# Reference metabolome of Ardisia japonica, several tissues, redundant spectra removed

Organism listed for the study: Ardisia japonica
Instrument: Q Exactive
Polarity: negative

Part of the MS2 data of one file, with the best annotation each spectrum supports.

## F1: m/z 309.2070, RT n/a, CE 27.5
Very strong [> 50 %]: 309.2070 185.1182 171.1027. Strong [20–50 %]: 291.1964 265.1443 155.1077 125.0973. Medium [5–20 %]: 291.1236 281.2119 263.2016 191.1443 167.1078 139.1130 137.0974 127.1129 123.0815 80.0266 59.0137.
Composition C18H29O4-; not identified further. Confidence 1.00.
Peaks:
  59.0137 = C2H3O2-
  80.0266 = C5H4O-•
  123.0815 = C8H11O-
  125.0973 = C8H13O-
  127.1129 = C8H15O-
  137.0974 = C9H13O-
  139.1130 = C9H15O-
  155.1077 = C9H15O2-
  167.1078 = C10H15O2-
  171.1027 = C9H15O3-
  185.1182 = C10H17O3-
  191.1443 = C13H19O-
  263.2016 = C17H27O2- loss of CH2O2
  265.1443 = C15H21O4- loss of C3H8
  281.2119 = C17H29O3- loss of CO
  291.1964 = C18H27O3- loss of H2O
  309.2070 = C18H29O4- precursor

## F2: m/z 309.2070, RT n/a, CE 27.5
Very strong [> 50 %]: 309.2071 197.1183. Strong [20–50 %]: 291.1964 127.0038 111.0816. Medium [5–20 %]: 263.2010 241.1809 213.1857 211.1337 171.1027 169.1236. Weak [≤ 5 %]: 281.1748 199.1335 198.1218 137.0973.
Composition C18H29O4-; not identified further. Confidence 1.00.
Peaks:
  111.0816 = C7H11O-
  127.0038 = C5H3O4-
  137.0973 = C9H13O-
  169.1236 = C10H17O2-
  171.1027 = C9H15O3-
  197.1183 = C11H17O3-
  199.1335 = C11H19O3-
  211.1337 = C12H19O3- loss of C6H10O
  213.1857 = C13H25O2- loss of C5H4O2
  241.1809 = C14H25O3- loss of C4H4O
  263.2010 = C17H27O2- loss of CH2O2
  291.1964 = C18H27O3- loss of H2O
  309.2071 = C18H29O4- precursor

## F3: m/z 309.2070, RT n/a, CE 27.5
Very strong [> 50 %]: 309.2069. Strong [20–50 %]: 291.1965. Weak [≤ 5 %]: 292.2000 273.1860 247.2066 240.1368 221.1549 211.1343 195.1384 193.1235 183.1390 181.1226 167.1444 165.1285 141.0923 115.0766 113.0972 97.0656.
Composition C18H29O4-; not identified further. Confidence 1.00.
Peaks:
  97.0656 = C6H9O-
  113.0972 = C7H13O-
  115.0766 = C6H11O2-
  141.0923 = C8H13O2-
  165.1285 = C11H17O-
  167.1444 = C11H19O-
  181.1226 = C11H17O2-
  183.1390 = C11H19O2-
  193.1235 = C12H17O2-
  195.1384 = C12H19O2-
  211.1343 = C12H19O3- loss of C6H10O
  221.1549 = C14H21O2- loss of C4H8O2
  247.2066 = C17H27O- loss of CH2O3
  273.1860 = C18H25O2- loss of 2 H2O
  291.1965 = C18H27O3- loss of H2O
  309.2069 = C18H29O4- precursor

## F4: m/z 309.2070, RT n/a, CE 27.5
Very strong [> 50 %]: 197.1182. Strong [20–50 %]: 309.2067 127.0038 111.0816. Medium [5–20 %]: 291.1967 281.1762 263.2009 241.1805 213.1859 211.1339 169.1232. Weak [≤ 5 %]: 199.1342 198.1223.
Composition C18H29O4-; not identified further. Confidence 1.00.
Peaks:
  111.0816 = C7H11O-
  127.0038 = C5H3O4-
  169.1232 = C10H17O2-
  197.1182 = C11H17O3-
  199.1342 = C11H19O3-
  211.1339 = C12H19O3- loss of C6H10O
  213.1859 = C13H25O2- loss of C5H4O2
  241.1805 = C14H25O3- loss of C4H4O
  263.2009 = C17H27O2- loss of CH2O2
  281.1762 = C16H25O4- loss of C2H4
  291.1967 = C18H27O3- loss of H2O
  309.2067 = C18H29O4- precursor

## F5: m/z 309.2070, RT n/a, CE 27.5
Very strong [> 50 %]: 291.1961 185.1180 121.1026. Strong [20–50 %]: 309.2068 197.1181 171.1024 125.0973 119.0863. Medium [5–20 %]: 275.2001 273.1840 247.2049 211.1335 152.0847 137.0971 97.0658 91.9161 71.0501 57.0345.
Composition C18H29O4-; not identified further. Confidence 1.00.
Peaks:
  57.0345 = C3H5O-
  71.0501 = C4H7O-
  97.0658 = C6H9O-
  119.0863 = C9H11-
  121.1026 = C9H13-
  125.0973 = C8H13O-
  137.0971 = C9H13O-
  152.0847 = C9H12O2-•
  171.1024 = C9H15O3-
  185.1180 = C10H17O3-
  197.1181 = C11H17O3-
  211.1335 = C12H19O3- loss of C6H10O
  291.1961 = C18H27O3- loss of H2O
  309.2068 = C18H29O4- precursor

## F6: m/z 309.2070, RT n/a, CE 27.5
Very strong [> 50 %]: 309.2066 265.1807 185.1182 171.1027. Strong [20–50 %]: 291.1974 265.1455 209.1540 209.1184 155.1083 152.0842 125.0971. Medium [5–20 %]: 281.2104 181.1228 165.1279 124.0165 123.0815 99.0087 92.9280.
Composition C18H29O4-; not identified further. Confidence 1.00.
Peaks:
  99.0087 = C4H3O3-
  123.0815 = C8H11O-
  124.0165 = C6H4O3-•
  125.0971 = C8H13O-
  152.0842 = C9H12O2-•
  155.1083 = C9H15O2-
  165.1279 = C11H17O-
  171.1027 = C9H15O3-
  181.1228 = C11H17O2-
  185.1182 = C10H17O3-
  209.1184 = C12H17O3-
  209.1540 = C13H21O2-
  265.1455 = C15H21O4- loss of C3H8
  265.1807 = C16H25O3- loss of C2H4O
  291.1974 = C18H27O3- loss of H2O
  309.2066 = C18H29O4- precursor

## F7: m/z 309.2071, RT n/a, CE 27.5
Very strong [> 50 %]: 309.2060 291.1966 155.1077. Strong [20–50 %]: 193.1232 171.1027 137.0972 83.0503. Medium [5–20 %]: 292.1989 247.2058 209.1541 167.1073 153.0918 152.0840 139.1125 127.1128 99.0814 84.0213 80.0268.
Composition C18H29O4-; not identified further. Confidence 1.00.
Peaks:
  80.0268 = C5H4O-•
  83.0503 = C5H7O-
  99.0814 = C6H11O-
  127.1128 = C8H15O-
  137.0972 = C9H13O-
  139.1125 = C9H15O-
  153.0918 = C9H13O2-
  155.1077 = C9H15O2-
  167.1073 = C10H15O2-
  171.1027 = C9H15O3-
  193.1232 = C12H17O2-
  209.1541 = C13H21O2-
  291.1966 = C18H27O3- loss of H2O
  309.2060 = C18H29O4- precursor

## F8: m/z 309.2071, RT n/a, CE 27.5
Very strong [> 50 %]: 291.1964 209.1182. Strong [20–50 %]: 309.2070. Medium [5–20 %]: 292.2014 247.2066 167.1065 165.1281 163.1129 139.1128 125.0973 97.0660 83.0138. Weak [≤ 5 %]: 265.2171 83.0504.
Composition C18H29O4-; not identified further. Confidence 1.00.
Peaks:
  83.0138 = C4H3O2-
  83.0504 = C5H7O-
  97.0660 = C6H9O-
  125.0973 = C8H13O-
  139.1128 = C9H15O-
  163.1129 = C11H15O-
  165.1281 = C11H17O-
  209.1182 = C12H17O3-
  247.2066 = C17H27O- loss of CH2O3
  265.2171 = C17H29O2- loss of CO2
  291.1964 = C18H27O3- loss of H2O
  309.2070 = C18H29O4- precursor
